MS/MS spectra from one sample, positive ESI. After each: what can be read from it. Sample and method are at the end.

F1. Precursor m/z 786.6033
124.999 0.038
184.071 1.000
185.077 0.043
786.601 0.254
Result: Composition C44H85NO8P+; not identified further. Likely class: Glycerophospholipids. Elutes at 10.0 min.
Peak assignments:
786.601 = C44H85NO8P+ precursor
184.071 = C5H15NO4P+

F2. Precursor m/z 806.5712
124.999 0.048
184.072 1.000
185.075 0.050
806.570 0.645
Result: phosphatidylcholine; PC 38:6; C46H80NO8P; [M+H]+. Elutes at 11.4 min.
Peak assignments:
806.570 = C46H81NO8P+ precursor
184.072 = C5H15NO4P+
124.999 = C2H6O4P+

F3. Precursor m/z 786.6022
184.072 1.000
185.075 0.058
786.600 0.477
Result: [M+H]+ of PC 36:2, C44H84NO8P (rule-based lipid annotation). Elutes at 10.5 min.
Peak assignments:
786.600 = C44H85NO8P+ precursor
184.072 = C5H15NO4P+

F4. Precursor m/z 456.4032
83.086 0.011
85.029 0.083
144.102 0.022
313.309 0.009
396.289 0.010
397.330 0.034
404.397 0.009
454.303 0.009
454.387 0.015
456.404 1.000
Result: [M+H]+ of CAR 20:0, C27H53NO4 (rule-based lipid annotation). Elutes at 10.4 min.
Peak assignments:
456.404 = C27H54NO4+ precursor
397.330 = C24H45O4+ (C3H9N lost)
313.309 = C20H41O2+
85.029 = C4H5O2+
83.086 = C6H11+

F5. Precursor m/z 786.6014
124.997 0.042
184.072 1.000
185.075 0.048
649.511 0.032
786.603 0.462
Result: PC 36:2, C44H84NO8P, [M+H]+; phosphatidylcholine by its class-specific fragments. Elutes at 10.0 min.
Peak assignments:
786.603 = C44H85NO8P+ precursor
184.072 = C5H15NO4P+

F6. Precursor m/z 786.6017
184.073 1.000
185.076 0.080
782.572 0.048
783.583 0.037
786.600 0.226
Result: Fragments are those of a phosphatidylcholine. Mass fits PC 36:2, C44H84NO8P, as [M+H]+. Elutes at 11.8 min.
Peak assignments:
786.600 = C44H85NO8P+ precursor
184.073 = C5H15NO4P+

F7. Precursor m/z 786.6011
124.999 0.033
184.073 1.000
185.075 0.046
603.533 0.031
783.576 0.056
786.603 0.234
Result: PC 36:2, C44H84NO8P, [M+H]+; phosphatidylcholine by its class-specific fragments. Elutes at 11.8 min.
Peak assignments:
786.603 = C44H85NO8P+ precursor
184.073 = C5H15NO4P+

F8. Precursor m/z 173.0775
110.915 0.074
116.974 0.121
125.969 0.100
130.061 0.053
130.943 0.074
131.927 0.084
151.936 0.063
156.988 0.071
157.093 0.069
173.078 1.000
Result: Unknown. Elutes at 11.3 min.

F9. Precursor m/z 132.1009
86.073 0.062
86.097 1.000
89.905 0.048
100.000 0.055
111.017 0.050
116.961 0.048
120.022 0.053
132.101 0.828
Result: C6H14NO2+; most likely C6H13NO2 as [M+H]+. No structure assigned. Likely class: Carboxylic acids and derivatives. Elutes at 10.0 min.
Peak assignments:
132.101 = C6H14NO2+ precursor
86.097 = C5H12N+ (CH2O2 lost)
Possible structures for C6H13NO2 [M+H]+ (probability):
Leucine, CC(C)CC(N)C(=O)O: 0.31
Isoleucine, CCC(C)C(N)C(=O)O: 0.06
other: 0.63

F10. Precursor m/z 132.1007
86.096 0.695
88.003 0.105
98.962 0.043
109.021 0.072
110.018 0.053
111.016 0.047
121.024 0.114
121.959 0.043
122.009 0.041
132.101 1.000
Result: C6H14NO2+; most likely C6H13NO2 as [M+H]+. No structure assigned. Likely class: Carboxylic acids and derivatives. Elutes at 9.9 min.
Peak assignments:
132.101 = C6H14NO2+ precursor
86.096 = C5H12N+ (CH2O2 lost)
Possible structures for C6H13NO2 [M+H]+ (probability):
Leucine, CC(C)CC(N)C(=O)O: 0.08
Isoleucine, CCC(C)C(N)C(=O)O: 0.05
other: 0.87

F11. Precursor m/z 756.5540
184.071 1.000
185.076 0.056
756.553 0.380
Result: Fragments are those of a phosphatidylcholine. Mass fits PC 34:3, C42H78NO8P, as [M+H]+. Elutes at 11.3 min.
Peak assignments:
756.553 = C42H79NO8P+ precursor
184.071 = C5H15NO4P+

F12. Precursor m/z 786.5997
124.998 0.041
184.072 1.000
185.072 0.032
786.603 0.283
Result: Fragments are those of a phosphatidylcholine. Mass fits PC 36:2, C44H84NO8P, as [M+H]+. Sum composition; the individual chains are not resolved. Elutes at 10.0 min.
Peak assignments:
786.603 = C44H85NO8P+ precursor
184.072 = C5H15NO4P+
124.998 = C2H6O4P+

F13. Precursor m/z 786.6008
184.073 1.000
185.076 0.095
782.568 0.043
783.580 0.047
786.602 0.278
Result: PC 36:2, C44H84NO8P, [M+H]+; phosphatidylcholine by its class-specific fragments. Elutes at 11.7 min.
Peak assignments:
786.602 = C44H85NO8P+ precursor
184.073 = C5H15NO4P+

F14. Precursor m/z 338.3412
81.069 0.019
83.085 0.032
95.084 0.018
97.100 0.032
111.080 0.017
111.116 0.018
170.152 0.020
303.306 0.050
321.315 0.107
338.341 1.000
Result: C22H44NO+; most likely C22H43NO as [M+H]+. No structure assigned. Elutes at 11.9 min.
Peak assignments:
338.341 = C22H44NO+ precursor
321.315 = C22H41O+ (NH3 lost)
170.152 = C10H20NO+
111.116 = C8H15+
111.080 = C7H11O+
97.100 = C7H13+
95.084 = C7H11+
83.085 = C6H11+
81.069 = C6H9+

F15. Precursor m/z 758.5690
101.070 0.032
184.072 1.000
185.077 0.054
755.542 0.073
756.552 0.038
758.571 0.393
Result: [M+H]+ of PC 34:2, C42H80NO8P (rule-based lipid annotation). Elutes at 12.3 min.
Peak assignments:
758.571 = C42H81NO8P+ precursor
184.072 = C5H15NO4P+

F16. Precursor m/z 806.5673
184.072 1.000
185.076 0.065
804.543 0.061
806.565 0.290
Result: C46H81NO8P+; most likely C46H80NO8P as [M+H]+. No structure assigned. Likely class: Glycerophospholipids. Elutes at 11.3 min.
Peak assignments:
806.565 = C46H81NO8P+ precursor
184.072 = C5H15NO4P+

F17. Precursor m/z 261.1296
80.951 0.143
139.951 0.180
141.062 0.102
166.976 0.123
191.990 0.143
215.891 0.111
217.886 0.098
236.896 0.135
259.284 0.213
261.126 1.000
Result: No confident match or formula. Elutes at 10.8 min.

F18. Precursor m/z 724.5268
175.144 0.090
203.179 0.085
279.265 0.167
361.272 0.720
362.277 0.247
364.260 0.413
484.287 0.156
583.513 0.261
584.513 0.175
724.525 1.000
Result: Composition C41H75NO7P+; not identified further. Likely class: Glycerophospholipids. Elutes at 11.7 min.
Peak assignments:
724.525 = C41H75NO7P+ precursor
584.513 = C35H71NO3P+
361.272 = C23H37O3+
279.265 = C19H35O+
203.179 = C15H23+

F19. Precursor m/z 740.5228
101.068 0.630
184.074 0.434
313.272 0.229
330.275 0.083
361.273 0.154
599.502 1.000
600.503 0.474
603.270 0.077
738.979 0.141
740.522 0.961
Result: Composition C41H75NO8P+; not identified further. Likely class: Glycerophospholipids. Elutes at 10.8 min.
Peak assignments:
740.522 = C41H75NO8P+ precursor
599.502 = C39H67O4+
330.275 = C22H36NO+
313.272 = C19H37O3+
184.074 = C12H10NO+

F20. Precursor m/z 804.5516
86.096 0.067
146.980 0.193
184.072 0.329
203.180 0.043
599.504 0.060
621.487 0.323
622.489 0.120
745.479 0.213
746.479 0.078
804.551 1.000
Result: Composition C44H80NNaO8P+; not identified further. Likely class: Glycerophospholipids. Elutes at 11.9 min.
Peak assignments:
804.551 = C44H80NNaO8P+ precursor
621.487 = C41H65O4+
146.980 = C2H5NaO4P+
86.096 = C5H12N+

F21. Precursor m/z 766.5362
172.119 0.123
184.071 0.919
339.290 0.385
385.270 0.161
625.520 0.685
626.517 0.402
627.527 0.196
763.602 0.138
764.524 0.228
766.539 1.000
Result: Composition C43H77NO8P+; not identified further. Likely class: Glycerophospholipids. Elutes at 11.1 min.
Peak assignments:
766.539 = C43H77NO8P+ precursor
627.527 = C41H71O4+
184.071 = C5H15NO4P+

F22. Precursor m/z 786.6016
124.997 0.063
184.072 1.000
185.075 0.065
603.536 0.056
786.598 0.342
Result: Level 3: PC 36:2 | C44H84NO8P | [M+H]+. Elutes at 10.0 min.
Peak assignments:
184.072 = C5H15NO4P+

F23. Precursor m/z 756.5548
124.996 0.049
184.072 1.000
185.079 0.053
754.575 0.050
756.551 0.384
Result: Level 3: PC 34:3 | C42H78NO8P | [M+H]+. Elutes at 11.0 min.
Peak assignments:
756.551 = C42H79NO8P+ precursor
185.079 = C9H13O4+
184.072 = C5H15NO4P+

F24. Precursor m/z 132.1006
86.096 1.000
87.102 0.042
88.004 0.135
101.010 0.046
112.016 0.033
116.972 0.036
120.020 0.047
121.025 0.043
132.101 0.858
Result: C6H14NO2+; most likely C6H13NO2 as [M+H]+. No structure assigned. Likely class: Carboxylic acids and derivatives. Elutes at 10.0 min.
Peak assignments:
132.101 = C6H14NO2+ precursor
86.096 = C5H12N+ (CH2O2 lost)
Possible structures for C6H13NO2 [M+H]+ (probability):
Leucine, CC(C)CC(N)C(=O)O: 0.25
Isoleucine, CCC(C)C(N)C(=O)O: 0.07
other: 0.68

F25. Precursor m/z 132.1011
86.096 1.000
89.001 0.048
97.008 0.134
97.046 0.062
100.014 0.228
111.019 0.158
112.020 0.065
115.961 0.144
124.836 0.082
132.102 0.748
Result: C6H14NO2+; most likely C6H13NO2 as [M+H]+. No structure assigned. Likely class: Carboxylic acids and derivatives. Elutes at 11.6 min.
Peak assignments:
132.102 = C6H14NO2+ precursor
86.096 = C5H12N+ (CH2O2 lost)
Possible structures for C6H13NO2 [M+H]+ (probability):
Leucine, CC(C)CC(N)C(=O)O: 0.25
Isoleucine, CCC(C)C(N)C(=O)O: 0.07
other: 0.68

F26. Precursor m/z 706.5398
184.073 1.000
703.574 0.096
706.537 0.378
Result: [M+H]+ of PC 30:0, C38H76NO8P (rule-based lipid annotation). Elutes at 11.8 min.
Peak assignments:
706.537 = C38H77NO8P+ precursor
184.073 = C5H15NO4P+

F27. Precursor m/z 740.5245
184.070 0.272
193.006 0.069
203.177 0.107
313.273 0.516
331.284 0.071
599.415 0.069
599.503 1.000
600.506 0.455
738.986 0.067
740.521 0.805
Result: Composition C41H75NO8P+; not identified further. Likely class: Glycerophospholipids. Elutes at 10.7 min.
Peak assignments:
740.521 = C41H75NO8P+ precursor
599.503 = C39H67O4+
313.273 = C19H37O3+
203.177 = C15H23+

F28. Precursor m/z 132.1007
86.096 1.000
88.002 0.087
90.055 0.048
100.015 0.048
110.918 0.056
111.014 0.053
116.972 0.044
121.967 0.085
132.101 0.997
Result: C6H14NO2+; most likely C6H13NO2 as [M+H]+. No structure assigned. Likely class: Carboxylic acids and derivatives. Elutes at 11.6 min.
Peak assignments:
132.101 = C6H14NO2+ precursor
90.055 = C3H8NO2+ (C3H6 lost)
86.096 = C5H12N+ (CH2O2 lost)
Possible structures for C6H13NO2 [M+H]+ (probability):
Leucine, CC(C)CC(N)C(=O)O: 0.33
Isoleucine, CCC(C)C(N)C(=O)O: 0.06
other: 0.61

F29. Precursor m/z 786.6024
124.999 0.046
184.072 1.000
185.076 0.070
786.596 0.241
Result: phosphatidylcholine; PC 36:2; C44H84NO8P; [M+H]+. Elutes at 10.6 min.
Peak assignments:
786.596 = C44H85NO8P+ precursor
184.072 = C5H15NO4P+
124.999 = C2H6O4P+

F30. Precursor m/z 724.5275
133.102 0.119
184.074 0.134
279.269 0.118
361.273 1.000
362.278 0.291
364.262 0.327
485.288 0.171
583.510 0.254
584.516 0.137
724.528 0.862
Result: Composition C41H75NO7P+; not identified further. Likely class: Glycerophospholipids. Elutes at 11.7 min.
Peak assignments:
724.528 = C41H75NO7P+ precursor
364.262 = C25H34NO+
361.273 = C23H37O3+
184.074 = C12H10NO+

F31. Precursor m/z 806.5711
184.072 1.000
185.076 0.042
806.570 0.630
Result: Fragments are those of a phosphatidylcholine. Mass fits PC 38:6, C46H80NO8P, as [M+H]+. Elutes at 11.3 min.
Peak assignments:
806.570 = C46H81NO8P+ precursor
184.072 = C5H15NO4P+

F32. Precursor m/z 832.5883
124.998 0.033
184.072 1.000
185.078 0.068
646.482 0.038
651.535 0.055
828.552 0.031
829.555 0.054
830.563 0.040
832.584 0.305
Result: C48H83NO8P+; most likely C48H82NO8P as [M+H]+. No structure assigned. Likely class: Glycerophospholipids. Elutes at 11.7 min.
Peak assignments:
832.584 = C48H83NO8P+ precursor
184.072 = C5H15NO4P+

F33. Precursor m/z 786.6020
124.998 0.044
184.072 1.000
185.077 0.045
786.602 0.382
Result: Level 3: PC 36:2 | C44H84NO8P | [M+H]+. Only the total of carbons and double bonds is known. Elutes at 10.7 min.
Peak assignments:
786.602 = C44H85NO8P+ precursor
184.072 = C5H15NO4P+
124.998 = C2H6O4P+

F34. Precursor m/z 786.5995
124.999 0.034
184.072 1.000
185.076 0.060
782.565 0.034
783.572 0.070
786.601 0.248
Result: phosphatidylcholine; PC 36:2; C44H84NO8P; [M+H]+. Elutes at 11.2 min.
Peak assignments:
786.601 = C44H85NO8P+ precursor
184.072 = C5H15NO4P+

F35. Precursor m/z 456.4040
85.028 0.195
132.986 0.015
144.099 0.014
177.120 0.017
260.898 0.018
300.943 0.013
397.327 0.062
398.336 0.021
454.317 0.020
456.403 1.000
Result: Composition C27H54NO4+; not identified further. Likely class: Fatty Acyls. Elutes at 10.3 min.
Peak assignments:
456.403 = C27H54NO4+ precursor
397.327 = C24H45O4+ (C3H9N lost)
85.028 = C4H5O2+

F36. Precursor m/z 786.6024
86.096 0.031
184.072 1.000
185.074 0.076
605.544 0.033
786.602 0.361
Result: [M+H]+ of PC 36:2, C44H84NO8P (rule-based lipid annotation). Elutes at 9.9 min.
Peak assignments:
786.602 = C44H85NO8P+ precursor
184.072 = C5H15NO4P+

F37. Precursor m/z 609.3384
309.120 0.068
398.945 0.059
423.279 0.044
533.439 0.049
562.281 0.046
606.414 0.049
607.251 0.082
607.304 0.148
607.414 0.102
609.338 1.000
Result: No confident match or formula. Elutes at 11.5 min.

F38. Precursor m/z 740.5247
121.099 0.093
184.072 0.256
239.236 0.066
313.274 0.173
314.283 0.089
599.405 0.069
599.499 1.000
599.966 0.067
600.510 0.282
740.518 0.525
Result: Composition C41H75NO8P+; not identified further. Likely class: Glycerophospholipids. Elutes at 10.6 min.
Peak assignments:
740.518 = C41H75NO8P+ precursor
600.510 = C35H71NO4P+
599.499 = C39H67O4+
599.405 = C33H60O7P+
314.283 = C22H36N+
239.236 = C16H31O+
184.072 = C5H15NO4P+
121.099 = C9H13+

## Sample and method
Organism or sample type: Mus musculus
Acquired on: Bruker impact HD (Q-TOF)
Sample metadata: time: embryonic day 15.5
Dataset: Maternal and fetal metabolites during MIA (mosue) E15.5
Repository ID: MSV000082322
